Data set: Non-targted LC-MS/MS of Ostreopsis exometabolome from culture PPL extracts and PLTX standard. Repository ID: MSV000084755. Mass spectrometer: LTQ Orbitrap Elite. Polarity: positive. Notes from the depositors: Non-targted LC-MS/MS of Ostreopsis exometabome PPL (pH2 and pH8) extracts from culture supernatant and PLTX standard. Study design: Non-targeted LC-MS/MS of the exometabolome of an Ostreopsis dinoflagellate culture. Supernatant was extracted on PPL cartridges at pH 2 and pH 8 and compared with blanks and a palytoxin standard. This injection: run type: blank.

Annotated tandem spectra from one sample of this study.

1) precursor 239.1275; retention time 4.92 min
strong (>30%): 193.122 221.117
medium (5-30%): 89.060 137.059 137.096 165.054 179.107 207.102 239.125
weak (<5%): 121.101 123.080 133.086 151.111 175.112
Ion formula C13H19O4+; adduct and structure open.
Fragment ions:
- 239.125 C13H19O4+ precursor
- 221.117 C13H17O3+ loss of H2O
- 207.102 C12H15O3+ loss of CH4O
- 193.122 C12H17O2+ loss of CH2O2
- 175.112 C12H15O+ loss of CH2O2 + H2O
- 165.054 C9H9O3+ loss of C4H10O
- 151.111 C10H15O+ loss of C3H4O3
- 137.096 C9H13O+ loss of C4H6O3
- 137.059 C8H9O2+ loss of C5H10O2
- 133.086 C6H13O3+ loss of C7H6O
- 123.080 C8H11O+ loss of C5H8O3
- 121.101 C9H13+ loss of C4H6O4
- 89.060 C4H9O2+ loss of C9H10O2

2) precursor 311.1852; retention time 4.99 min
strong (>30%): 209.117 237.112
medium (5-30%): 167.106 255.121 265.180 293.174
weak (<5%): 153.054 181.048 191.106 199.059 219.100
C17H27O5+; most likely C17H26O5 as [M+H]+. No structure assigned.
Fragment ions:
- 293.174 C17H25O4+ loss of H2O
- 265.180 C16H25O3+ loss of CH2O2
- 237.112 C13H17O4+ loss of C4H10O
- 209.117 C12H17O3+ loss of C5H10O2
- 191.106 C12H15O2+ loss of C5H12O3
- 181.048 C9H9O4+ loss of C8H18O
- 167.106 C10H15O2+ loss of C7H12O3
- 153.054 C8H9O3+ loss of C9H18O2

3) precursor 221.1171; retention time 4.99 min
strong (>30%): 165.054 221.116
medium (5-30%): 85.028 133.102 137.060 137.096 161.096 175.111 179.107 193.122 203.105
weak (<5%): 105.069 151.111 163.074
Ion formula C13H17O3+; adduct and structure open.
Fragment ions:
- 221.116 C13H17O3+ precursor
- 203.105 C13H15O2+ loss of H2O
- 193.122 C12H17O2+ loss of CO
- 179.107 C11H15O2+ loss of C2H2O
- 175.111 C12H15O+ loss of CH2O2
- 165.054 C9H9O3+ loss of C4H8
- 163.074 C10H11O2+ loss of C3H6O
- 161.096 C11H13O+ loss of C2H4O2
- 151.111 C10H15O+ loss of C3H2O2
- 137.096 C9H13O+ loss of C4H4O2
- 137.060 C8H9O2+ loss of C5H8O
- 133.102 C10H13+ loss of C3H4O3
- 105.069 C8H9+ loss of C5H8O3
- 85.028 C4H5O2+ loss of C9H12O

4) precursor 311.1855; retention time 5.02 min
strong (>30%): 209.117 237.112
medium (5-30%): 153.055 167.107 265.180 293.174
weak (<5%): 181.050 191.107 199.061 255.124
C17H27O5+; most likely C17H26O5 as [M+H]+. No structure assigned.
Fragment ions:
- 293.174 C17H25O4+ loss of H2O
- 265.180 C16H25O3+ loss of CH2O2
- 237.112 C13H17O4+ loss of C4H10O
- 209.117 C12H17O3+ loss of C5H10O2
- 167.107 C10H15O2+ loss of C7H12O3
- 153.055 C8H9O3+ loss of C9H18O2

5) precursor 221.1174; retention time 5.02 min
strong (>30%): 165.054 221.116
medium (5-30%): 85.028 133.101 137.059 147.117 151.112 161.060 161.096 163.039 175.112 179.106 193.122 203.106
Ion formula C13H17O3+; adduct and structure open.
Fragment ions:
- 221.116 C13H17O3+ precursor
- 203.106 C13H15O2+ loss of H2O
- 193.122 C12H17O2+ loss of CO
- 179.106 C11H15O2+ loss of C2H2O
- 175.112 C12H15O+ loss of CH2O2
- 165.054 C9H9O3+ loss of C4H8
- 163.039 C9H7O3+ loss of C4H10
- 161.096 C11H13O+ loss of C2H4O2
- 161.060 C10H9O2+ loss of C3H8O
- 147.117 C11H15+ loss of C2H2O3
- 137.059 C8H9O2+ loss of C5H8O
- 133.101 C10H13+ loss of C3H4O3
- 85.028 C4H5O2+ loss of C9H12O

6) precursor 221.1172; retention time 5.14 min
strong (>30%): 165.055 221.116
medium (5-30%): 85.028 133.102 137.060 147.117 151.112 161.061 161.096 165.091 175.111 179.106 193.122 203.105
Ion formula C13H17O3+; adduct and structure open.
Fragment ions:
- 221.116 C13H17O3+ precursor
- 203.105 C13H15O2+ loss of H2O
- 193.122 C12H17O2+ loss of CO
- 179.106 C11H15O2+ loss of C2H2O
- 175.111 C12H15O+ loss of CH2O2
- 165.091 C10H13O2+ loss of C3H4O
- 165.055 C9H9O3+ loss of C4H8
- 161.096 C11H13O+ loss of C2H4O2
- 151.112 C10H15O+ loss of C3H2O2
- 147.117 C11H15+ loss of C2H2O3
- 137.060 C8H9O2+ loss of C5H8O
- 133.102 C10H13+ loss of C3H4O3
- 85.028 C4H5O2+ loss of C9H12O

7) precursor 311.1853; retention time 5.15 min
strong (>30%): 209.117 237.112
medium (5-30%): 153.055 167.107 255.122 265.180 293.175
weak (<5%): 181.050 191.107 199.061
C17H27O5+; most likely C17H26O5 as [M+H]+. No structure assigned.
Fragment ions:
- 293.175 C17H25O4+ loss of H2O
- 265.180 C16H25O3+ loss of CH2O2
- 255.122 C13H19O5+ loss of C4H8
- 237.112 C13H17O4+ loss of C4H10O
- 209.117 C12H17O3+ loss of C5H10O2
- 191.107 C12H15O2+ loss of C5H12O3
- 167.107 C10H15O2+ loss of C7H12O3
- 153.055 C8H9O3+ loss of C9H18O2

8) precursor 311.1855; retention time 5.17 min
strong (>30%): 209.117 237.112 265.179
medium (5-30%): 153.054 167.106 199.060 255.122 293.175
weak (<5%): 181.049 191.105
C17H27O5+; most likely C17H26O5 as [M+H]+. No structure assigned.
Fragment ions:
- 265.179 C16H25O3+ loss of CH2O2
- 255.122 C13H19O5+ loss of C4H8
- 237.112 C13H17O4+ loss of C4H10O
- 209.117 C12H17O3+ loss of C5H10O2
- 199.060 C9H11O5+ loss of C8H16
- 191.105 C12H15O2+ loss of C5H12O3
- 181.049 C9H9O4+ loss of C8H18O
- 167.106 C10H15O2+ loss of C7H12O3
- 153.054 C8H9O3+ loss of C9H18O2

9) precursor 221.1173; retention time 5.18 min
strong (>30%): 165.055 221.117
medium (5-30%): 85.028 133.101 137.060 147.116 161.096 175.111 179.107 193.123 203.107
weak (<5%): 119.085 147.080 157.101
Ion formula C13H17O3+; adduct and structure open.
Fragment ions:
- 221.117 C13H17O3+ precursor
- 203.107 C13H15O2+ loss of H2O
- 193.123 C12H17O2+ loss of CO
- 179.107 C11H15O2+ loss of C2H2O
- 175.111 C12H15O+ loss of CH2O2
- 165.055 C9H9O3+ loss of C4H8
- 161.096 C11H13O+ loss of C2H4O2
- 157.101 C12H13+ loss of CH2O2 + H2O
- 147.116 C11H15+ loss of C2H2O3
- 147.080 C10H11O+ loss of C3H6O2
- 137.060 C8H9O2+ loss of C5H8O
- 133.101 C10H13+ loss of C3H4O3
- 119.085 C9H11+ loss of C4H6O3
- 85.028 C4H5O2+ loss of C9H12O

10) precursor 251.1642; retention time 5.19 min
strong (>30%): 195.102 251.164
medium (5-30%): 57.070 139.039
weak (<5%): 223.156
Ion formula C15H23O3+; adduct and structure open. Likely class: Benzene and substituted derivatives.
Fragment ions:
- 251.164 C15H23O3+ precursor
- 195.102 C11H15O3+ loss of C4H8
- 139.039 C7H7O3+ loss of C8H16
- 57.070 C4H9+ loss of C11H14O3

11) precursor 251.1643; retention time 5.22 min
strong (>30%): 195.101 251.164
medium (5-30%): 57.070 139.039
Ion formula C15H23O3+; adduct and structure open. Likely class: Benzene and substituted derivatives.
Fragment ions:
- 251.164 C15H23O3+ precursor
- 195.101 C11H15O3+ loss of C4H8
- 139.039 C7H7O3+ loss of C8H16
- 57.070 C4H9+ loss of C11H14O3

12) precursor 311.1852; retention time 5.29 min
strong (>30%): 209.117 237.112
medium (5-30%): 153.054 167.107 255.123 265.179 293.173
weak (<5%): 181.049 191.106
C17H27O5+; most likely C17H26O5 as [M+H]+. No structure assigned.
Fragment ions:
- 265.179 C16H25O3+ loss of CH2O2
- 237.112 C13H17O4+ loss of C4H10O
- 209.117 C12H17O3+ loss of C5H10O2
- 191.106 C12H15O2+ loss of C5H12O3
- 181.049 C9H9O4+ loss of C8H18O
- 167.107 C10H15O2+ loss of C7H12O3
- 153.054 C8H9O3+ loss of C9H18O2

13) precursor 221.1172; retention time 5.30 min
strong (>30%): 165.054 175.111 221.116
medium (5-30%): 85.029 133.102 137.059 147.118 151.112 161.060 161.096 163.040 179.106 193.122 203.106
Ion formula C13H17O3+; adduct and structure open.
Fragment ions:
- 221.116 C13H17O3+ precursor
- 203.106 C13H15O2+ loss of H2O
- 193.122 C12H17O2+ loss of CO
- 179.106 C11H15O2+ loss of C2H2O
- 175.111 C12H15O+ loss of CH2O2
- 165.054 C9H9O3+ loss of C4H8
- 163.040 C9H7O3+ loss of C4H10
- 161.096 C11H13O+ loss of C2H4O2
- 161.060 C10H9O2+ loss of C3H8O
- 151.112 C10H15O+ loss of C3H2O2
- 137.059 C8H9O2+ loss of C5H8O
- 133.102 C10H13+ loss of C3H4O3
- 85.029 C4H5O2+ loss of C9H12O

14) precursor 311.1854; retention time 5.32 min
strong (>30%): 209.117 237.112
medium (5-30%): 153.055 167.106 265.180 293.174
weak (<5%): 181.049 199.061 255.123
C17H27O5+; most likely C17H26O5 as [M+H]+. No structure assigned.
Fragment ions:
- 293.174 C17H25O4+ loss of H2O
- 265.180 C16H25O3+ loss of CH2O2
- 237.112 C13H17O4+ loss of C4H10O
- 209.117 C12H17O3+ loss of C5H10O2
- 167.106 C10H15O2+ loss of C7H12O3
- 153.055 C8H9O3+ loss of C9H18O2

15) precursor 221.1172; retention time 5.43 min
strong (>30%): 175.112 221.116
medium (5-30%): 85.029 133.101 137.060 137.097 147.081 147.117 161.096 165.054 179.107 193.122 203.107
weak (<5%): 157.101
Ion formula C13H17O3+; adduct and structure open.
Fragment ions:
- 221.116 C13H17O3+ precursor
- 203.107 C13H15O2+ loss of H2O
- 193.122 C12H17O2+ loss of CO
- 175.112 C12H15O+ loss of CH2O2
- 165.054 C9H9O3+ loss of C4H8
- 161.096 C11H13O+ loss of C2H4O2
- 157.101 C12H13+ loss of CH2O2 + H2O
- 147.117 C11H15+ loss of C2H2O3
- 147.081 C10H11O+ loss of C3H6O2
- 137.060 C8H9O2+ loss of C5H8O
- 133.101 C10H13+ loss of C3H4O3
- 85.029 C4H5O2+ loss of C9H12O

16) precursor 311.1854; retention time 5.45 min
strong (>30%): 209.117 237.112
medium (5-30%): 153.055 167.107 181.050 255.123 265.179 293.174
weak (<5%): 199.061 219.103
C17H27O5+; most likely C17H26O5 as [M+H]+. No structure assigned.
Fragment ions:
- 293.174 C17H25O4+ loss of H2O
- 265.179 C16H25O3+ loss of CH2O2
- 255.123 C13H19O5+ loss of C4H8
- 237.112 C13H17O4+ loss of C4H10O
- 209.117 C12H17O3+ loss of C5H10O2
- 181.050 C9H9O4+ loss of C8H18O
- 153.055 C8H9O3+ loss of C9H18O2

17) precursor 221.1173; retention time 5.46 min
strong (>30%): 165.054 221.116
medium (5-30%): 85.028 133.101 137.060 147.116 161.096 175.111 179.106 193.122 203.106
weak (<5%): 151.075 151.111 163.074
Ion formula C13H17O3+; adduct and structure open.
Fragment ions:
- 221.116 C13H17O3+ precursor
- 203.106 C13H15O2+ loss of H2O
- 193.122 C12H17O2+ loss of CO
- 179.106 C11H15O2+ loss of C2H2O
- 175.111 C12H15O+ loss of CH2O2
- 165.054 C9H9O3+ loss of C4H8
- 161.096 C11H13O+ loss of C2H4O2
- 151.111 C10H15O+ loss of C3H2O2
- 151.075 C9H11O2+ loss of C4H6O
- 147.116 C11H15+ loss of C2H2O3
- 137.060 C8H9O2+ loss of C5H8O
- 133.101 C10H13+ loss of C3H4O3
- 85.028 C4H5O2+ loss of C9H12O

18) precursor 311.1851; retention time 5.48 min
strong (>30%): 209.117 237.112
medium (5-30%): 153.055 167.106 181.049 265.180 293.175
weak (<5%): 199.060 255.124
Ion formula C17H27O5+; adduct and structure open.
Fragment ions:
- 293.175 C17H25O4+ loss of H2O
- 265.180 C16H25O3+ loss of CH2O2
- 237.112 C13H17O4+ loss of C4H10O
- 209.117 C12H17O3+ loss of C5H10O2
- 199.060 C9H11O5+ loss of C8H16
- 181.049 C9H9O4+ loss of C8H18O
- 167.106 C10H15O2+ loss of C7H12O3
- 153.055 C8H9O3+ loss of C9H18O2

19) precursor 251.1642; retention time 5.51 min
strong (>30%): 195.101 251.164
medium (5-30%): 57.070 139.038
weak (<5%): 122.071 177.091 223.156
Ion formula C15H23O3+; adduct and structure open. Likely class: Benzene and substituted derivatives.
Fragment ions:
- 251.164 C15H23O3+ precursor
- 195.101 C11H15O3+ loss of C4H8
- 139.038 C7H7O3+ loss of C8H16
- 57.070 C4H9+ loss of C11H14O3

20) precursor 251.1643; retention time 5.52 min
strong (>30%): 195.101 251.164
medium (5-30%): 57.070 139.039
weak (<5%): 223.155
Ion formula C15H23O3+; adduct and structure open. Likely class: Benzene and substituted derivatives.
Fragment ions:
- 251.164 C15H23O3+ precursor
- 195.101 C11H15O3+ loss of C4H8
- 139.039 C7H7O3+ loss of C8H16
- 57.070 C4H9+ loss of C11H14O3

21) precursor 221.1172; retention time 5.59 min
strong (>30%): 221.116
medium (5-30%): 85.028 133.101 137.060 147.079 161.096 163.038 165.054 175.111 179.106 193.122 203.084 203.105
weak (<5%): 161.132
Ion formula C13H17O3+; adduct and structure open.
Fragment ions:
- 221.116 C13H17O3+ precursor
- 203.105 C13H15O2+ loss of H2O
- 193.122 C12H17O2+ loss of CO
- 179.106 C11H15O2+ loss of C2H2O
- 175.111 C12H15O+ loss of CH2O2
- 165.054 C9H9O3+ loss of C4H8
- 163.038 C9H7O3+ loss of C4H10
- 161.096 C11H13O+ loss of C2H4O2
- 147.079 C10H11O+ loss of C3H6O2
- 137.060 C8H9O2+ loss of C5H8O
- 133.101 C10H13+ loss of C3H4O3
- 85.028 C4H5O2+ loss of C9H12O

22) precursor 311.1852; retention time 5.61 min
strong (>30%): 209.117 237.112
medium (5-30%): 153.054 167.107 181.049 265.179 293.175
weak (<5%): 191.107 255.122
Ion formula C17H27O5+; adduct and structure open.
Fragment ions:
- 293.175 C17H25O4+ loss of H2O
- 265.179 C16H25O3+ loss of CH2O2
- 237.112 C13H17O4+ loss of C4H10O
- 209.117 C12H17O3+ loss of C5H10O2
- 181.049 C9H9O4+ loss of C8H18O
- 167.107 C10H15O2+ loss of C7H12O3
- 153.054 C8H9O3+ loss of C9H18O2

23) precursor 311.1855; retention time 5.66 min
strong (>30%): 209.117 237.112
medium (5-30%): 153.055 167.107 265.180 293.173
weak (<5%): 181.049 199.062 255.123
C17H27O5+; most likely C17H26O5 as [M+H]+. No structure assigned.
Fragment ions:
- 293.173 C17H25O4+ loss of H2O
- 265.180 C16H25O3+ loss of CH2O2
- 237.112 C13H17O4+ loss of C4H10O
- 209.117 C12H17O3+ loss of C5H10O2
- 167.107 C10H15O2+ loss of C7H12O3
- 153.055 C8H9O3+ loss of C9H18O2

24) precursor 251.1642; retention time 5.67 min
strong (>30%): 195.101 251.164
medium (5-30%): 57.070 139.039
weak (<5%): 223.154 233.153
Ion formula C15H23O3+; adduct and structure open. Likely class: Benzene and substituted derivatives.
Fragment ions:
- 251.164 C15H23O3+ precursor
- 195.101 C11H15O3+ loss of C4H8
- 139.039 C7H7O3+ loss of C8H16
- 57.070 C4H9+ loss of C11H14O3

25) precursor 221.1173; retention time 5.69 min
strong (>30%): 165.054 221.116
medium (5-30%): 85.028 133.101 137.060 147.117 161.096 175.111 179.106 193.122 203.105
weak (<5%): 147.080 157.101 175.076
Ion formula C13H17O3+; adduct and structure open.
Fragment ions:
- 221.116 C13H17O3+ precursor
- 203.105 C13H15O2+ loss of H2O
- 193.122 C12H17O2+ loss of CO
- 179.106 C11H15O2+ loss of C2H2O
- 175.111 C12H15O+ loss of CH2O2
- 175.076 C11H11O2+ loss of C2H6O
- 165.054 C9H9O3+ loss of C4H8
- 161.096 C11H13O+ loss of C2H4O2
- 157.101 C12H13+ loss of CH2O2 + H2O
- 147.117 C11H15+ loss of C2H2O3
- 147.080 C10H11O+ loss of C3H6O2
- 137.060 C8H9O2+ loss of C5H8O
- 133.101 C10H13+ loss of C3H4O3
- 85.028 C4H5O2+ loss of C9H12O

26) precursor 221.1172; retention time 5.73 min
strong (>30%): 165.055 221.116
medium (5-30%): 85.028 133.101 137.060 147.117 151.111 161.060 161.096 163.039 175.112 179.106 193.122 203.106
Ion formula C13H17O3+; adduct and structure open.
Fragment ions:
- 221.116 C13H17O3+ precursor
- 203.106 C13H15O2+ loss of H2O
- 193.122 C12H17O2+ loss of CO
- 179.106 C11H15O2+ loss of C2H2O
- 175.112 C12H15O+ loss of CH2O2
- 165.055 C9H9O3+ loss of C4H8
- 163.039 C9H7O3+ loss of C4H10
- 161.096 C11H13O+ loss of C2H4O2
- 161.060 C10H9O2+ loss of C3H8O
- 151.111 C10H15O+ loss of C3H2O2
- 147.117 C11H15+ loss of C2H2O3
- 137.060 C8H9O2+ loss of C5H8O
- 133.101 C10H13+ loss of C3H4O3
- 85.028 C4H5O2+ loss of C9H12O

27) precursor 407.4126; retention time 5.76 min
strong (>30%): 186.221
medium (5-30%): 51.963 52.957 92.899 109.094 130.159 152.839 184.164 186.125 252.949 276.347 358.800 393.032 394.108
Unknown.

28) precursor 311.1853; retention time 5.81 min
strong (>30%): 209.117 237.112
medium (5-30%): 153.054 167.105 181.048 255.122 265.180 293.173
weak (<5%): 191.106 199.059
C17H27O5+; most likely C17H26O5 as [M+H]+. No structure assigned.
Fragment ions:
- 293.173 C17H25O4+ loss of H2O
- 265.180 C16H25O3+ loss of CH2O2
- 255.122 C13H19O5+ loss of C4H8
- 237.112 C13H17O4+ loss of C4H10O
- 209.117 C12H17O3+ loss of C5H10O2
- 199.059 C9H11O5+ loss of C8H16
- 181.048 C9H9O4+ loss of C8H18O
- 167.105 C10H15O2+ loss of C7H12O3
- 153.054 C8H9O3+ loss of C9H18O2

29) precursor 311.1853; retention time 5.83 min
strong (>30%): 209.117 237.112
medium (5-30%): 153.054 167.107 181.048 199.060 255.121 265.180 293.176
C17H27O5+; most likely C17H26O5 as [M+H]+. No structure assigned.
Fragment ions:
- 265.180 C16H25O3+ loss of CH2O2
- 237.112 C13H17O4+ loss of C4H10O
- 209.117 C12H17O3+ loss of C5H10O2
- 199.060 C9H11O5+ loss of C8H16
- 181.048 C9H9O4+ loss of C8H18O
- 167.107 C10H15O2+ loss of C7H12O3
- 153.054 C8H9O3+ loss of C9H18O2

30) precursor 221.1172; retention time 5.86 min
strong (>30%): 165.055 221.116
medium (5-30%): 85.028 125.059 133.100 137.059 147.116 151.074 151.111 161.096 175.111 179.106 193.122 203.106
Ion formula C13H17O3+; adduct and structure open.
Fragment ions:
- 221.116 C13H17O3+ precursor
- 203.106 C13H15O2+ loss of H2O
- 193.122 C12H17O2+ loss of CO
- 179.106 C11H15O2+ loss of C2H2O
- 175.111 C12H15O+ loss of CH2O2
- 165.055 C9H9O3+ loss of C4H8
- 161.096 C11H13O+ loss of C2H4O2
- 151.111 C10H15O+ loss of C3H2O2
- 151.074 C9H11O2+ loss of C4H6O
- 147.116 C11H15+ loss of C2H2O3
- 137.059 C8H9O2+ loss of C5H8O
- 133.100 C10H13+ loss of C3H4O3
- 125.059 C7H9O2+ loss of C6H8O
- 85.028 C4H5O2+ loss of C9H12O

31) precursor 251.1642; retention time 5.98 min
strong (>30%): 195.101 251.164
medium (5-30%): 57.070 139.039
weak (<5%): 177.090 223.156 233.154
Ion formula C15H23O3+; adduct and structure open. Likely class: Benzene and substituted derivatives.
Fragment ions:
- 251.164 C15H23O3+ precursor
- 195.101 C11H15O3+ loss of C4H8
- 139.039 C7H7O3+ loss of C8H16
- 57.070 C4H9+ loss of C11H14O3

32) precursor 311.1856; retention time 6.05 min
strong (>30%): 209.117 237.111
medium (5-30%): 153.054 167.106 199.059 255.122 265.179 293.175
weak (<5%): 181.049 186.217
Ion formula C17H27O5+; adduct and structure open.
Fragment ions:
- 293.175 C17H25O4+ loss of H2O
- 265.179 C16H25O3+ loss of CH2O2
- 255.122 C13H19O5+ loss of C4H8
- 237.111 C13H17O4+ loss of C4H10O
- 209.117 C12H17O3+ loss of C5H10O2
- 199.059 C9H11O5+ loss of C8H16
- 181.049 C9H9O4+ loss of C8H18O
- 167.106 C10H15O2+ loss of C7H12O3
- 153.054 C8H9O3+ loss of C9H18O2

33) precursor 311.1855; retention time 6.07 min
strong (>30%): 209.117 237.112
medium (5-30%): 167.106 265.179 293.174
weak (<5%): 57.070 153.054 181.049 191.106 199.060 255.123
Ion formula C17H27O5+; adduct and structure open.
Fragment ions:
- 293.174 C17H25O4+ loss of H2O
- 265.179 C16H25O3+ loss of CH2O2
- 237.112 C13H17O4+ loss of C4H10O
- 209.117 C12H17O3+ loss of C5H10O2
- 199.060 C9H11O5+ loss of C8H16
- 191.106 C12H15O2+ loss of C5H12O3
- 167.106 C10H15O2+ loss of C7H12O3
- 153.054 C8H9O3+ loss of C9H18O2
